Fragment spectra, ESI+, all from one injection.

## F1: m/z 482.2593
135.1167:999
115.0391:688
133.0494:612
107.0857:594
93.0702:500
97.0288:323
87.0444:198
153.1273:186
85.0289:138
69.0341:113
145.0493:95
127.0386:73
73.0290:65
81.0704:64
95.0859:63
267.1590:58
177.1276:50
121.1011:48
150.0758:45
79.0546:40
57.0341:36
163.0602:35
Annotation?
Ion C21H40NO11+, likely [M+NH4]+ of C21H36O11; structure open. Class: Prenol lipids. (p = 0.98). tR 4.1 min.
Annotated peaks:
- 69.0341 C4H5O+
- 73.0290 C3H5O2+
- 81.0704 C6H9+
- 85.0289 C4H5O2+
- 87.0444 C4H7O2+
- 93.0702 C7H9+
- 95.0859 C7H11+
- 97.0288 C5H5O2+
- 107.0857 C8H11+
- 115.0391 C5H7O3+
- 121.1011 C9H13+
- 127.0386 C6H7O3+
- 133.0494 C5H9O4+
- 135.1167 C10H15+
- 145.0493 C6H9O4+
- 150.0758 C5H12NO4+
- 153.1273 C10H17O+
- 177.1276 C12H17O+

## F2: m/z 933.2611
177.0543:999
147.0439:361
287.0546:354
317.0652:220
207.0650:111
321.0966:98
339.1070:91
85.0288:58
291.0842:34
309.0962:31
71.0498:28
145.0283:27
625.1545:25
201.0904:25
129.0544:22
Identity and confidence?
Composition C43H49O23+; not identified further. Class: Flavonoids. (p = 0.98). tR 4.7 min.
Annotated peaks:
- 85.0288 C4H5O2+
- 147.0439 C9H7O2+
- 177.0543 C10H9O3+
- 207.0650 C11H11O4+
- 321.0966 C16H17O7+

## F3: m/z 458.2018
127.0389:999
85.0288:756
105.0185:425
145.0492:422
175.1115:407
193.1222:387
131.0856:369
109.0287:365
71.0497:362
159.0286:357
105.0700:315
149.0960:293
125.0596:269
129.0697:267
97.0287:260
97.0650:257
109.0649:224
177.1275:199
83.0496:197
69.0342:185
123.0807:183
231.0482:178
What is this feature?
Ion C21H32NO10+, likely [M+NH4]+ of C21H28O10; structure open. (p = 0.98). tR 5.3 min.
Annotated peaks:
- 69.0342 C4H5O+
- 71.0497 C4H7O+
- 83.0496 C5H7O+
- 85.0288 C4H5O2+
- 97.0287 C5H5O2+
- 97.0650 C6H9O+
- 105.0185 C3H5O4+
- 105.0700 C8H9+
- 109.0287 C6H5O2+
- 109.0649 C7H9O+
- 123.0807 C8H11O+
- 125.0596 C7H9O2+
- 127.0389 C6H7O3+
- 129.0697 C10H9+
- 131.0856 C10H11+
- 145.0492 C6H9O4+
- 149.0960 C10H13O+
- 159.0286 C6H7O5+
- 175.1115 C12H15O+
- 177.1275 C12H17O+
- 193.1222 C12H17O2+

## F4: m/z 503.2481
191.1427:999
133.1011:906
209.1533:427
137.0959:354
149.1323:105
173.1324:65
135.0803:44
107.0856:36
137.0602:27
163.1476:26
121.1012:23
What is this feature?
Composition C24H39O11+; not identified further. Class: Fatty Acyls. (p = 1.00). tR 4.4 min.
Annotated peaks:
- 133.1011 C10H13+
- 135.0803 C9H11O+
- 137.0959 C9H13O+
- 149.1323 C11H17+
- 173.1324 C13H17+
- 191.1427 C13H19O+
- 209.1533 C13H21O2+

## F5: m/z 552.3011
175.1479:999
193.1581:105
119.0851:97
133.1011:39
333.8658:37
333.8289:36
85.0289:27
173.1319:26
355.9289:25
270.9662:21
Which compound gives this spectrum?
Ion C25H46NO12+, likely [M+NH4]+ of C25H42O12; structure open. Class: Prenol lipids. (p = 0.96). tR 3.5 min.
Annotated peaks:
- 119.0851 C9H11+
- 175.1479 C13H19+
- 193.1581 C13H21O+
Chance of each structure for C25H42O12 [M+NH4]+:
- 23% CC1=C(C=CC(C)OC2OC(CO)C(O)C(O)C2O)C(C)(C)CC(OC2OC(CO)C(O)C(O)C2O)C1
- 6% 3-hydroxy-beta-ionol 3-[glucosyl-(1->6)-glucoside], CC1=C(C=CC(C)O)C(C)(C)CC(OC2OC(COC3OC(CO)C(O)C(O)C3O)C(O)C(O)C2O)C1
- 71% not listed

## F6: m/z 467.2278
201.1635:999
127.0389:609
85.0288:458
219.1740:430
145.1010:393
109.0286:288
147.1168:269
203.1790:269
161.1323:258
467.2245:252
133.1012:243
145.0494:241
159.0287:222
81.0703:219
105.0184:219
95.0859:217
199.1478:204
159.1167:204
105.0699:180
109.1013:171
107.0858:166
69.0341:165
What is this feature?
Composition C24H35O9+; not identified further. Class: Prenol lipids. (p = 0.99). tR 5.2 min.
Annotated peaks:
- 69.0341 C4H5O+
- 81.0703 C6H9+
- 85.0288 C4H5O2+
- 95.0859 C7H11+
- 105.0184 C3H5O4+
- 105.0699 C8H9+
- 107.0858 C8H11+
- 109.0286 C6H5O2+
- 109.1013 C8H13+
- 127.0389 C6H7O3+
- 133.1012 C10H13+
- 145.0494 C6H9O4+
- 145.1010 C11H13+
- 147.1168 C11H15+
- 159.0287 C6H7O5+
- 159.1167 C12H15+
- 161.1323 C12H17+
- 199.1478 C15H19+
- 201.1635 C15H21+
- 203.1790 C15H23+
- 219.1740 C15H23O+
- 467.2245 C24H35O9+ precursor

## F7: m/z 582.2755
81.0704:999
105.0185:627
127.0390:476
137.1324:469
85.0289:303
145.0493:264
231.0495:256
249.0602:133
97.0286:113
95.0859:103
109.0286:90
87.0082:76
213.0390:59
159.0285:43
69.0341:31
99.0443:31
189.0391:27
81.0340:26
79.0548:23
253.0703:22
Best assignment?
Ion C25H44NO14+, likely [M+NH4]+ of C25H40O14; structure open. (p = 0.99). tR 5.4 min.
Annotated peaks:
- 81.0704 C6H9+
- 85.0289 C4H5O2+
- 87.0082 C3H3O3+
- 95.0859 C7H11+
- 97.0286 C5H5O2+
- 105.0185 C3H5O4+
- 109.0286 C6H5O2+
- 127.0390 C6H7O3+
- 137.1324 C10H17+
- 145.0493 C6H9O4+
- 159.0285 C6H7O5+
- 213.0390 C9H9O6+
- 231.0495 C9H11O7+
- 249.0602 C9H13O8+

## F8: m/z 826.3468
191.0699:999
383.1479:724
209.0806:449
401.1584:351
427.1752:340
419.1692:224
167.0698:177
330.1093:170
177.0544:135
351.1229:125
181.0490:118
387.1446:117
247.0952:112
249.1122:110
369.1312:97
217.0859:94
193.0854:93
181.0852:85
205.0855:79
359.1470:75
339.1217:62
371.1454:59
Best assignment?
Ion C39H56NO18+, likely [M+NH4]+ of C39H52O18; structure open. (p = 0.93). tR 4.6 min.
Annotated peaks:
- 167.0698 C9H11O3+
- 177.0544 C10H9O3+
- 181.0490 C9H9O4+
- 191.0699 C11H11O3+
- 193.0854 C11H13O3+
- 205.0855 C12H13O3+
- 209.0806 C11H13O4+
- 217.0859 C13H13O3+
- 249.1122 C14H17O4+
- 351.1229 C21H19O5+
- 387.1446 C21H23O7+
- 427.1752 C24H27O7+

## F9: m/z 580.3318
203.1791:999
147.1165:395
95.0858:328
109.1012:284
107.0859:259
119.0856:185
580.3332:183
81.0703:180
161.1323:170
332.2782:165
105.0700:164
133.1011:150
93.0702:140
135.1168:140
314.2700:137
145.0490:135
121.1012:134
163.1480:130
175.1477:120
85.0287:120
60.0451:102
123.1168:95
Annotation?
Ion C27H50NO12+, likely [M+NH4]+ of C27H46O12; structure open. Class: Prenol lipids. (p = 0.98). tR 5.1 min.
Annotated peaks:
- 81.0703 C6H9+
- 85.0287 C4H5O2+
- 93.0702 C7H9+
- 95.0858 C7H11+
- 105.0700 C8H9+
- 107.0859 C8H11+
- 109.1012 C8H13+
- 119.0856 C9H11+
- 121.1012 C9H13+
- 123.1168 C9H15+
- 133.1011 C10H13+
- 135.1168 C10H15+
- 145.0490 C6H9O4+
- 147.1165 C11H15+
- 161.1323 C12H17+
- 163.1480 C12H19+
- 175.1477 C13H19+
- 203.1791 C15H23+
- 314.2700 C18H36NO3+
- 580.3332 C27H50NO12+ precursor

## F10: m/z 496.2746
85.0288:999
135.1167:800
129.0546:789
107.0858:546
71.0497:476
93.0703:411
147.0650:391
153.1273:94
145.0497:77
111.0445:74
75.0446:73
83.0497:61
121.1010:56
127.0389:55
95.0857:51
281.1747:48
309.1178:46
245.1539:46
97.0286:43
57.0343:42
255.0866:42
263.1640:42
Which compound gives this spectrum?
Ion C22H42NO11+, likely [M+NH4]+ of C22H38O11; structure open. (p = 1.00). tR 4.2 min.
Annotated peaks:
- 57.0343 C3H5O+
- 71.0497 C4H7O+
- 75.0446 C3H7O2+
- 83.0497 C5H7O+
- 85.0288 C4H5O2+
- 93.0703 C7H9+
- 95.0857 C7H11+
- 97.0286 C5H5O2+
- 107.0858 C8H11+
- 111.0445 C6H7O2+
- 121.1010 C9H13+
- 127.0389 C6H7O3+
- 129.0546 C6H9O3+
- 135.1167 C10H15+
- 145.0497 C6H9O4+
- 147.0650 C6H11O4+
- 153.1273 C10H17O+
- 245.1539 C16H21O2+
- 255.0866 C12H15O6+
- 263.1640 C16H23O3+
- 309.1178 C12H21O9+

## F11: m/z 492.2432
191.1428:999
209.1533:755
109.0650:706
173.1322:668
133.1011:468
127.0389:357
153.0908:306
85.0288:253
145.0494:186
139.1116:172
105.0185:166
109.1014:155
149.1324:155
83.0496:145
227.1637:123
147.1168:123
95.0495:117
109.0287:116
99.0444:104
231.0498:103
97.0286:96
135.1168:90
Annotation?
Ion C22H38NO11+, likely [M+NH4]+ of C22H34O11; structure open. (p = 0.99). tR 4.4 min.
Annotated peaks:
- 83.0496 C5H7O+
- 85.0288 C4H5O2+
- 95.0495 C6H7O+
- 97.0286 C5H5O2+
- 99.0444 C5H7O2+
- 105.0185 C3H5O4+
- 109.0287 C6H5O2+
- 109.0650 C7H9O+
- 109.1014 C8H13+
- 127.0389 C6H7O3+
- 133.1011 C10H13+
- 135.1168 C10H15+
- 139.1116 C9H15O+
- 145.0494 C6H9O4+
- 147.1168 C11H15+
- 149.1324 C11H17+
- 153.0908 C9H13O2+
- 173.1322 C13H17+
- 191.1428 C13H19O+
- 209.1533 C13H21O2+
- 227.1637 C13H23O3+
- 231.0498 C9H11O7+

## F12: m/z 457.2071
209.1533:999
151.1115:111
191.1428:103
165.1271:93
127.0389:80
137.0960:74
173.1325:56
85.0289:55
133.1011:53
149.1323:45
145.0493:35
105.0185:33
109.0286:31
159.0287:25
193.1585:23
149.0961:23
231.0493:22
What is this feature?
Composition C22H33O10+; not identified further. (p = 0.97). tR 5.0 min.
Annotated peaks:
- 85.0289 C4H5O2+
- 127.0389 C6H7O3+
- 133.1011 C10H13+
- 137.0960 C9H13O+
- 149.1323 C11H17+
- 151.1115 C10H15O+
- 165.1271 C11H17O+
- 173.1325 C13H17+
- 191.1428 C13H19O+
- 209.1533 C13H21O2+

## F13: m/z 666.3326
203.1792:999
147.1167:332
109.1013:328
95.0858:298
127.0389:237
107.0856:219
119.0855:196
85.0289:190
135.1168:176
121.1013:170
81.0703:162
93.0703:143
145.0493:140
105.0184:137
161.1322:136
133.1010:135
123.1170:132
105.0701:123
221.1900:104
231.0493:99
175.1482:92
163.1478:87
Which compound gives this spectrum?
Ion C30H52NO15+, likely [M+NH4]+ of C30H48O15; structure open. (p = 0.99). tR 5.2 min.
Annotated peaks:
- 81.0703 C6H9+
- 85.0289 C4H5O2+
- 93.0703 C7H9+
- 95.0858 C7H11+
- 105.0184 C3H5O4+
- 105.0701 C8H9+
- 107.0856 C8H11+
- 109.1013 C8H13+
- 119.0855 C9H11+
- 121.1013 C9H13+
- 123.1170 C9H15+
- 127.0389 C6H7O3+
- 133.1010 C10H13+
- 135.1168 C10H15+
- 145.0493 C6H9O4+
- 147.1167 C11H15+
- 161.1322 C12H17+
- 163.1478 C12H19+
- 175.1482 C13H19+
- 203.1792 C15H23+
- 221.1900 C15H25O+

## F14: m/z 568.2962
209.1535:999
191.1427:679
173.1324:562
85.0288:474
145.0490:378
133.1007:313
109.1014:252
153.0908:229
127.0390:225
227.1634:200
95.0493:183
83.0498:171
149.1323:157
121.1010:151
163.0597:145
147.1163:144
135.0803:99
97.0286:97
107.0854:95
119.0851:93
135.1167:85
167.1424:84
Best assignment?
Ion C25H46NO13+, likely [M+NH4]+ of C25H42O13; structure open. (p = 0.98). tR 3.6 min.
Annotated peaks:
- 83.0498 C5H7O+
- 85.0288 C4H5O2+
- 95.0493 C6H7O+
- 97.0286 C5H5O2+
- 107.0854 C8H11+
- 109.1014 C8H13+
- 119.0851 C9H11+
- 121.1010 C9H13+
- 127.0390 C6H7O3+
- 133.1007 C10H13+
- 135.0803 C9H11O+
- 135.1167 C10H15+
- 145.0490 C6H9O4+
- 147.1163 C11H15+
- 149.1323 C11H17+
- 153.0908 C9H13O2+
- 163.0597 C6H11O5+
- 167.1424 C11H19O+
- 173.1324 C13H17+
- 191.1427 C13H19O+
- 209.1535 C13H21O2+

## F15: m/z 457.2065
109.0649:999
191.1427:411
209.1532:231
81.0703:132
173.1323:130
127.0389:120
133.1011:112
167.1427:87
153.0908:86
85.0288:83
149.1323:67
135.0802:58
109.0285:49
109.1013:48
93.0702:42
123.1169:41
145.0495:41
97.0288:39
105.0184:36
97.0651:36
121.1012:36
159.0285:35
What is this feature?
Composition C22H33O10+; not identified further. (p = 0.99). tR 4.4 min.
Annotated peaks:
- 81.0703 C6H9+
- 85.0288 C4H5O2+
- 93.0702 C7H9+
- 109.0285 C6H5O2+
- 109.0649 C7H9O+
- 109.1013 C8H13+
- 123.1169 C9H15+
- 127.0389 C6H7O3+
- 133.1011 C10H13+
- 135.0802 C9H11O+
- 145.0495 C6H9O4+
- 149.1323 C11H17+
- 153.0908 C9H13O2+
- 167.1427 C11H19O+
- 173.1323 C13H17+
- 191.1427 C13H19O+
- 209.1532 C13H21O2+

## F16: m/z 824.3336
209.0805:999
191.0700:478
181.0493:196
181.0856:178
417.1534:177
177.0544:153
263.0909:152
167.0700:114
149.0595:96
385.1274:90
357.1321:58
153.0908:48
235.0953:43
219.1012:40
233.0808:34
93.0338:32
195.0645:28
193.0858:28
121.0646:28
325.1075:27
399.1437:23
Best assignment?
Ion C39H54NO18+, likely [M+NH4]+ of C39H50O18; structure open. Class: Lignan glycosides. (p = 0.98). tR 5.0 min.
Annotated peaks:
- 149.0595 C9H9O2+
- 153.0908 C9H13O2+
- 167.0700 C9H11O3+
- 177.0544 C10H9O3+
- 181.0493 C9H9O4+
- 181.0856 C10H13O3+
- 191.0700 C11H11O3+
- 209.0805 C11H13O4+
Chance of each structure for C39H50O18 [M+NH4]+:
- 9% COc1cc(C2OCC3C(c4cc(OC)c(OC(CO)C(O)c5cc(OC)c(OC6OC(CO)C(O)C(O)C6O)c(OC)c5)c(OC)c4)OCC23)cc(OC)c1O
- 7% COc1cc(C(O)C(CO)Oc2c(OC)cc(C3OCC4C(c5cc(OC)c(OC6OC(CO)C(O)C(O)C6O)c(OC)c5)OCC34)cc2OC)cc(OC)c1O
- 84% not listed

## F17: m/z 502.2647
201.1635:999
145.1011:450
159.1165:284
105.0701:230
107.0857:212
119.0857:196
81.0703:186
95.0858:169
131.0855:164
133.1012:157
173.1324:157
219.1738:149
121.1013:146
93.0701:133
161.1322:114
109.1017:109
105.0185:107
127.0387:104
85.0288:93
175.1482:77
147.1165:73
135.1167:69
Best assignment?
Ion C24H40NO10+, likely [M+NH4]+ of C24H36O10; structure open. Class: Prenol lipids. (p = 0.99). tR 5.5 min.
Annotated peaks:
- 81.0703 C6H9+
- 85.0288 C4H5O2+
- 93.0701 C7H9+
- 95.0858 C7H11+
- 105.0185 C3H5O4+
- 105.0701 C8H9+
- 107.0857 C8H11+
- 109.1017 C8H13+
- 119.0857 C9H11+
- 121.1013 C9H13+
- 127.0387 C6H7O3+
- 131.0855 C10H11+
- 133.1012 C10H13+
- 135.1167 C10H15+
- 145.1011 C11H13+
- 147.1165 C11H15+
- 159.1165 C12H15+
- 161.1322 C12H17+
- 173.1324 C13H17+
- 175.1482 C13H19+
- 201.1635 C15H21+
- 219.1738 C15H23O+

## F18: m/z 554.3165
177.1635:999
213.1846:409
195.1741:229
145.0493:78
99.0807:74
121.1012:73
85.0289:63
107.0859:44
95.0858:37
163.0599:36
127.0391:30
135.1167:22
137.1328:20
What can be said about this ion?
Ion C25H48NO12+, likely [M+NH4]+ of C25H44O12; structure open. (p = 0.99). tR 3.9 min.
Annotated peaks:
- 85.0289 C4H5O2+
- 99.0807 C6H11O+
- 107.0859 C8H11+
- 121.1012 C9H13+
- 145.0493 C6H9O4+
- 177.1635 C13H21+
- 195.1741 C13H23O+
- 213.1846 C13H25O2+

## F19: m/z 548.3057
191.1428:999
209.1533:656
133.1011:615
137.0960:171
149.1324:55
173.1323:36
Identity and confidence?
Ion C26H46NO11+, likely [M+NH4]+ of C26H42O11; structure open. Class: Fatty Acyls. (p = 0.99). tR 4.5 min.
Annotated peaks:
- 133.1011 C10H13+
- 137.0960 C9H13O+
- 149.1324 C11H17+
- 191.1428 C13H19O+
- 209.1533 C13H21O2+

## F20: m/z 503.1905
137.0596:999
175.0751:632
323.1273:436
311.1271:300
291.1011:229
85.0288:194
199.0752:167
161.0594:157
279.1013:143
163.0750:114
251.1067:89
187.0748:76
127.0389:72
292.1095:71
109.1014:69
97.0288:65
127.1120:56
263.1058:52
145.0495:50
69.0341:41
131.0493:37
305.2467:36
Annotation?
Composition C26H31O10+; not identified further. (p = 1.00). tR 4.7 min.
Annotated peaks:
- 69.0341 C4H5O+
- 85.0288 C4H5O2+
- 97.0288 C5H5O2+
- 109.1014 C8H13+
- 127.0389 C6H7O3+
- 127.1120 C8H15O+
- 137.0596 C8H9O2+
- 145.0495 C6H9O4+
- 161.0594 C10H9O2+
- 163.0750 C10H11O2+
- 175.0751 C11H11O2+
- 187.0748 C12H11O2+
- 199.0752 C13H11O2+
- 251.1067 C17H15O2+
- 279.1013 C18H15O3+

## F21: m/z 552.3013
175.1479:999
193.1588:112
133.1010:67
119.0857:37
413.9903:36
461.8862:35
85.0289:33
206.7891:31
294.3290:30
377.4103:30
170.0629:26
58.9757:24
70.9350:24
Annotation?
Ion C25H46NO12+, likely [M+NH4]+ of C25H42O12; structure open. Class: Prenol lipids. (p = 0.96). tR 3.9 min.
Annotated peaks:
- 133.1010 C10H13+
- 175.1479 C13H19+
- 193.1588 C13H21O+
Chance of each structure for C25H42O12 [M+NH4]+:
- 23% CC1=C(C=CC(C)OC2OC(CO)C(O)C(O)C2O)C(C)(C)CC(OC2OC(CO)C(O)C(O)C2O)C1
- 6% 3-hydroxy-beta-ionol 3-[glucosyl-(1->6)-glucoside], CC1=C(C=CC(C)O)C(C)(C)CC(OC2OC(COC3OC(CO)C(O)C(O)C3O)C(O)C(O)C2O)C1
- 71% not listed

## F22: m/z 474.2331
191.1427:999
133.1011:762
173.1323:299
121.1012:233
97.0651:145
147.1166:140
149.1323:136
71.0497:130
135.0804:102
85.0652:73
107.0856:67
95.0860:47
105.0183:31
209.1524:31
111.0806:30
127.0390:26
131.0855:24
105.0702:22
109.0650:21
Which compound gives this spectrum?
Ion C22H36NO10+, likely [M+NH4]+ of C22H32O10; structure open. (p = 0.99). tR 5.6 min.
Annotated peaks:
- 71.0497 C4H7O+
- 85.0652 C5H9O+
- 95.0860 C7H11+
- 97.0651 C6H9O+
- 107.0856 C8H11+
- 121.1012 C9H13+
- 133.1011 C10H13+
- 135.0804 C9H11O+
- 147.1166 C11H15+
- 149.1323 C11H17+
- 173.1323 C13H17+
- 191.1427 C13H19O+

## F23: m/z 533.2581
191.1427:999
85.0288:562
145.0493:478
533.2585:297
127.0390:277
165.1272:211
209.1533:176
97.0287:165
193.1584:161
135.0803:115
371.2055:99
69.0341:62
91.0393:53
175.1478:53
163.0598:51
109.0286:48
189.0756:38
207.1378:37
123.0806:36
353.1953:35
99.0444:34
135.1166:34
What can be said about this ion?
Composition C25H41O12+; not identified further. (p = 0.98). tR 5.3 min.
Annotated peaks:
- 69.0341 C4H5O+
- 85.0288 C4H5O2+
- 91.0393 C3H7O3+
- 97.0287 C5H5O2+
- 109.0286 C6H5O2+
- 127.0390 C6H7O3+
- 135.0803 C9H11O+
- 145.0493 C6H9O4+
- 163.0598 C6H11O5+
- 165.1272 C11H17O+
- 175.1478 C13H19+
- 191.1427 C13H19O+
- 193.1584 C13H21O+
- 209.1533 C13H21O2+
- 533.2585 C25H41O12+ precursor

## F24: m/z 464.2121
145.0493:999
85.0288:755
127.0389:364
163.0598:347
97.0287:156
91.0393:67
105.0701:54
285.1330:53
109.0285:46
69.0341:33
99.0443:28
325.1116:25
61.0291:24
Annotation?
Ion C20H34NO11+, likely [M+NH4]+ of C20H30O11; structure open. Class: Organooxygen compounds. (p = 1.00). tR 3.9 min.
Annotated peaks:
- 85.0288 C4H5O2+
- 91.0393 C3H7O3+
- 97.0287 C5H5O2+
- 105.0701 C8H9+
- 109.0285 C6H5O2+
- 127.0389 C6H7O3+
- 145.0493 C6H9O4+
- 163.0598 C6H11O5+
- 285.1330 C14H21O6+
Chance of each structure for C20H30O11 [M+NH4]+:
- 13% OCC1OC(OCC2OC(OCCc3ccccc3)C(O)C(O)C2O)C(O)C(O)C1O
- 7% Phenethyl sophoroside, OCC1OC(OC2C(OCCc3ccccc3)OC(CO)C(O)C2O)C(O)C(O)C1O
- 80% not listed

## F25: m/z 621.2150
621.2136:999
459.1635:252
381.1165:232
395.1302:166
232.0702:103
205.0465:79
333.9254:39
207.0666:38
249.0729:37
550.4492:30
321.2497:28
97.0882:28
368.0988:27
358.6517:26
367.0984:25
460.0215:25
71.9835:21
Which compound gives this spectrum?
Ion C28H38NaO14+, likely [M+Na]+ of C28H38O14; structure open. Class: Lignan glycosides. (p = 0.96). tR 4.2 min.
Annotated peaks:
- 207.0666 C11H11O4+
- 232.0702 C11H13NaO4+•
- 249.0729 C11H14NaO5+
- 381.1165 C16H22NaO9+
- 459.1635 C22H28NaO9+
- 621.2136 C28H38NaO14+ precursor
Chance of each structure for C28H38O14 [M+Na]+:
- 44% COc1cc(C=CCO)cc(OC)c1OC(CO)C(O)c1cc(OC)c(OC2OC(CO)C(O)C(O)C2O)c(OC)c1
- 4% COc1cc(C(O)C(COC2OC(CO)C(O)C(O)C2O)Oc2c(OC)cc(CC=CO)cc2OC)cc(OC)c1O
- 4% COc1cc(OC(CO)C(O)c2cc(OC)c(OC3OC(CO)C(O)C(O)C3O)c(OC)c2)c(OC)cc1C=CCO
- 48% not listed

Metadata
Species: Tradescantia
Mass spectrometer: Orbitrap Fusion
Setting: botanical garden, adult live plants
Material: leaf
Title: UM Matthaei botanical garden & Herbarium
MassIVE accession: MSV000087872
